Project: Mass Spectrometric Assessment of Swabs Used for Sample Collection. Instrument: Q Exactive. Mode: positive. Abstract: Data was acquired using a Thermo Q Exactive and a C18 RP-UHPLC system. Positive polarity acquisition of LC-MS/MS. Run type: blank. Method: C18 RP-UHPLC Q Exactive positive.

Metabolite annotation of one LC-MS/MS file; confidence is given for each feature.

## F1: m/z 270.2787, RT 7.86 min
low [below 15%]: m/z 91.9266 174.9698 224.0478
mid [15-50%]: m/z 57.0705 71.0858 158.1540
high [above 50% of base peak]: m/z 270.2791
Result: C17H36NO+; most likely C17H35NO as [M+H]+. No structure assigned. Confidence 0.97.
Ranked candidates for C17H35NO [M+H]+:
- N,N-bis(2-ethylhexyl)formamide, CCCCC(CC)CN(C=O)CC(CC)CCCC: 28%
- N,N-dioctylformamide, CCCCCCCCN(C=O)CCCCCCCC: 6%
- N-octylnonanamide, CCCCCCCCNC(=O)CCCCCCCC: 4%
- not listed: 62%
Peak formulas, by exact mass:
- 57.0705 C4H9+
- 71.0858 C5H11+
- 158.1540 C9H20NO+
- 270.2791 C17H36NO+ precursor

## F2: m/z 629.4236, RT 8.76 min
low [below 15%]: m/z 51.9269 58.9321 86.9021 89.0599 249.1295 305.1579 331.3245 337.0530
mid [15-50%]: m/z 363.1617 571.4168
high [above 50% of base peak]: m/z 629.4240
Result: C32H62NaO10+; most likely C32H62O10 as [M+Na]+. No structure assigned. Another ion of the same compound would help confirm this. Confidence 0.92.
Peak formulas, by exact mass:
- 89.0599 C4H9O2+
- 305.1579 C12H26NaO7+
- 363.1617 C14H28NaO9+
- 571.4168 C30H60NaO8+ loss of C2H2O2
- 629.4240 C32H62NaO10+ precursor

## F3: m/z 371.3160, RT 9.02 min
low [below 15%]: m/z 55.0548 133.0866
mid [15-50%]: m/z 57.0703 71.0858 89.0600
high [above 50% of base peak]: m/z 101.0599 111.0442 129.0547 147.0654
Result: [M+H]+, C22H42O4, C(C)C(CCCC)COC(=O)CCCCC(=O)OCC(CC)CCCC, Di(2-ethylhexyl) adipate [level 2]. Class: Lipids and lipid-like molecules / Fatty Acyls.
Peak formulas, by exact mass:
- 55.0548 C4H7+
- 57.0703 C4H9+ (*CCCC)
- 71.0858 C5H11+
- 101.0599 C5H9O2+
- 111.0442 C6H7O2+
- 129.0547 C6H9O3+
- 147.0654 C6H11O4+

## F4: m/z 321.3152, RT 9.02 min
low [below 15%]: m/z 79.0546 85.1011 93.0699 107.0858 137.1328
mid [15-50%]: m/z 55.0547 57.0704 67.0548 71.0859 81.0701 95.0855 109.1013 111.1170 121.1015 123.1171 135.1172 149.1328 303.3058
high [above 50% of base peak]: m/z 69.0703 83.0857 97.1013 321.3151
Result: Composition C22H41O+; not identified further. Likely class: Fatty Acyls. Confidence 1.00.
Peak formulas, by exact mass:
- 55.0547 C4H7+
- 57.0704 C4H9+
- 67.0548 C5H7+
- 69.0703 C5H9+
- 71.0859 C5H11+
- 79.0546 C6H7+
- 81.0701 C6H9+
- 83.0857 C6H11+
- 85.1011 C6H13+
- 93.0699 C7H9+
- 95.0855 C7H11+
- 97.1013 C7H13+
- 107.0858 C8H11+
- 109.1013 C8H13+
- 111.1170 C8H15+
- 121.1015 C9H13+
- 123.1171 C9H15+
- 135.1172 C10H15+
- 137.1328 C10H17+
- 149.1328 C11H17+
- 303.3058 C22H39+ loss of H2O
- 321.3151 C22H41O+ precursor
